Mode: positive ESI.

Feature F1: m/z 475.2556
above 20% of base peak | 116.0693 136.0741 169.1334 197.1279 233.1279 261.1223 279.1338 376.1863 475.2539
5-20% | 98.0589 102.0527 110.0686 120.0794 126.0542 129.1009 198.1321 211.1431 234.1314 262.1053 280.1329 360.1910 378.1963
C24H35N4O6+; most likely C24H34N4O6 as [M+H]+. No structure assigned. Class: Polypeptides. Confidence 0.97. Eluted at 234 s.
Chance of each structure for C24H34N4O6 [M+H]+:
CC(C)C(N)C(=O)N1CCCC1C(=O)NC(Cc1ccc(O)cc1)C(=O)N1CCCC1C(=O)O (in silico): 0.23
something else: 0.77

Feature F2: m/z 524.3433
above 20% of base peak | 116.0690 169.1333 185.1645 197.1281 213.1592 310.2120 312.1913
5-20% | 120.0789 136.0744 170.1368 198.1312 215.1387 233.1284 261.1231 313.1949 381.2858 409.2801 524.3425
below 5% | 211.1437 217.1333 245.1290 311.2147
C26H46N5O6+; most likely C26H45N5O6 as [M+H]+. No structure assigned. Class: Polypeptides. Confidence 0.98. Eluted at 297 s.
Chance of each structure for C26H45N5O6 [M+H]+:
CC(C)CC(NC(=O)C(N)C(C)C)C(=O)N1CCCC1C(=O)NC(C(=O)N1CCCC1C(=O)O)C(C)C: 0.45
CCC(C)C(NC(=O)C(N)C(C)C)C(=O)N1CCCC1C(=O)NC(C(=O)N1CCCC1C(=O)O)C(C)C (in silico): 0.05
something else: 0.50

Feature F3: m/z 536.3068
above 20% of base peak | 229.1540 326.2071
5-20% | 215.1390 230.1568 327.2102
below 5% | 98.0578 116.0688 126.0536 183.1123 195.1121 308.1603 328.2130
C26H42N5O7+; most likely C26H41N5O7 as [M+H]+. No structure assigned. Class: Polypeptides. Confidence 1.00. Eluted at 348 s.
Chance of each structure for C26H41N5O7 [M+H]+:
CCC(C)C(NC(=O)C1CCCN1C(=O)C1CCCN1C(=O)C(NC(=O)C1CCC(=O)N1)C(C)C)C(=O)O (in silico): 0.10
CC(C)CC(NC(=O)C1CCCN1C(=O)C1CCCN1C(=O)C(NC(=O)C1CCC(=O)N1)C(C)C)C(=O)O (in silico): 0.06
something else: 0.84

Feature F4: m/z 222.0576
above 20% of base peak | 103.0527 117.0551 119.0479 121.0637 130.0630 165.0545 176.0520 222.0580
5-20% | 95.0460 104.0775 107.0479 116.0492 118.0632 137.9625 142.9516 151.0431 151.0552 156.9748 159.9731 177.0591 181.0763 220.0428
Best ion formula, uncertain: C11H12NO2S+. Confidence 0.61. Eluted at 384 s.

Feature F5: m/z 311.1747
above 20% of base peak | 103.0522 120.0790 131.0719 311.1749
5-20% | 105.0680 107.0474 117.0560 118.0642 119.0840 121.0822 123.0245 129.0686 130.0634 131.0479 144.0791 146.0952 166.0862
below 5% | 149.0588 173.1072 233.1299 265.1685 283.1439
Peaks explained: 120.0790 C8H10N+, 103.0522 C8H7+. C19H23N2O2+; most likely C19H22N2O2 as [M+H]+. No structure assigned. Class: Carboxylic acids and derivatives. Confidence 0.78. Eluted at 425 s.

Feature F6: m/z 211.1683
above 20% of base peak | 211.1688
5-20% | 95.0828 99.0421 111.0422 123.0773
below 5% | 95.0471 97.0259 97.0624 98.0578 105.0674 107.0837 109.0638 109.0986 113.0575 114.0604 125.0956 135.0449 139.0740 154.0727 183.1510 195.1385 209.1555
Ion formula C13H23O2+; adduct and structure open. Confidence 0.97. Eluted at 480 s.

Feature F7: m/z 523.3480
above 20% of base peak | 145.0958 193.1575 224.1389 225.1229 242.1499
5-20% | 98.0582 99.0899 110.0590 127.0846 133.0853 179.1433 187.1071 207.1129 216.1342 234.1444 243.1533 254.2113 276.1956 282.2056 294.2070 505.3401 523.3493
C27H47N4O6+; most likely C27H46N4O6 as [M+H]+. No structure assigned. Class: Carboxylic acids and derivatives. Confidence 0.83. Eluted at 483 s.

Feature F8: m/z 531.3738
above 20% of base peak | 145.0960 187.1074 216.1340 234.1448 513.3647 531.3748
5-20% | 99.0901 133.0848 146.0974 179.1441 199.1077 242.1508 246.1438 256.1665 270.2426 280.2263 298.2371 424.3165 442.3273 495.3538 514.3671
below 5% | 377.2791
C26H51N4O7+; most likely C26H50N4O7 as [M+H]+. No structure assigned. Confidence 0.93. Eluted at 497 s.

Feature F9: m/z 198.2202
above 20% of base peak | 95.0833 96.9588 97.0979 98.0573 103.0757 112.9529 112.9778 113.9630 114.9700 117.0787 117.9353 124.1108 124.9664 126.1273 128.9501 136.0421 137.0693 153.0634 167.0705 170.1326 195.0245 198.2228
Unknown. Eluted at 498 s.

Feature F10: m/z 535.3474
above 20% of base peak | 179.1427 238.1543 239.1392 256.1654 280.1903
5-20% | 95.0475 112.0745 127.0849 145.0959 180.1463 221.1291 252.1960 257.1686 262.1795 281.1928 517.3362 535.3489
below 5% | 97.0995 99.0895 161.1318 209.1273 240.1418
Assigned ions: 179.1427 C12H19O+, 145.0959 C6H13N2O2+, 112.0745 C6H10NO+. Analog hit: *N=C(C(=O)NC1CC(O)CCNC(=O)C=CC(C)NC1=O)C(C)O with * = one 12:1 acyl chain | [M+H]+ | delta +14.0157 | +CH2. (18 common, 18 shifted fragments) That gives C28H46N4O6 ([M+H]+). Probably one more CH2 (methylated form or homolog); the site is not known. Eluted at 500 s.

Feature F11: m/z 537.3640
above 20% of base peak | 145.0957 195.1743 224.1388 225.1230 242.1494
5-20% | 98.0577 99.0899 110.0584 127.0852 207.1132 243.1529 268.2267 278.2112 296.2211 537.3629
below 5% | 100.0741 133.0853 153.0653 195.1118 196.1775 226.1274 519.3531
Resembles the [M+H]+ spectrum of *N=C(C(=O)NC1CC(O)CCNC(=O)C=CC(C)NC1=O)C(C)O with * = one 12:1 acyl chain (m/z 521.3334); the precursor differs by +CH4. (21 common, 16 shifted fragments) Likely C28H48N4O6, observed as [M+H]+. Eluted at 524 s.

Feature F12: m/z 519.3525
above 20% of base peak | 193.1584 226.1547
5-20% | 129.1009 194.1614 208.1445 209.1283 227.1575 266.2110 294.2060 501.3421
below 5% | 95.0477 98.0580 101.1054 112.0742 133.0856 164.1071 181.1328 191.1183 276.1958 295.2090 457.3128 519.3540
C28H47N4O5+; most likely C28H46N4O5 as [M+H]+. No structure assigned. Class: Carboxylic acids and derivatives. Confidence 0.98. Eluted at 537 s.
Chance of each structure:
CC(C)CCCCCC=CC=CC(=O)NC(C(=O)NC1CCCCNC(=O)C=CC(C)NC1=O)C(C)O as [M+H]+: 0.43
CC(C)CCCCCC=CC=CC(=O)NC(C(=O)NC1CC(O)CCNC(=O)CCC(C)NC1=O)C(C)O as [M+H-H2O]+: 0.06
something else: 0.51

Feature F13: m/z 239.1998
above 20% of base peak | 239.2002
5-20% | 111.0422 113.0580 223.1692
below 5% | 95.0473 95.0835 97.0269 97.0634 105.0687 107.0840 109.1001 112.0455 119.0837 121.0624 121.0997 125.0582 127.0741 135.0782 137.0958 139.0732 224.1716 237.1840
C15H27O2+; most likely C15H26O2 as [M+H]+. No structure assigned. Confidence 0.99. Eluted at 550 s.

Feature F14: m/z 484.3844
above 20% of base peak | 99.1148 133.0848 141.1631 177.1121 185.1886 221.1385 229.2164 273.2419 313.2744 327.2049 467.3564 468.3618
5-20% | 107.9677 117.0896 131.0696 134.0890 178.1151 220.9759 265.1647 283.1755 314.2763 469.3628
Ion formula C24H54NO8+; adduct and structure open. Class: Organooxygen compounds. Confidence 1.00. Eluted at 616 s.

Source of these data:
Organism or sample type: Photorhabdus
Instrument: impact
Study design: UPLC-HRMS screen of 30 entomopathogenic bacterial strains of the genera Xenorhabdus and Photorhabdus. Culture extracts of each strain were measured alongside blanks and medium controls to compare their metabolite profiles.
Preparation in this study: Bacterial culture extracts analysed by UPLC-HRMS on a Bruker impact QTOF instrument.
Project: Xenorhabdus Photorhabdus GoetheUni
Tags: Xenorhabdus, Photorhabus
Repository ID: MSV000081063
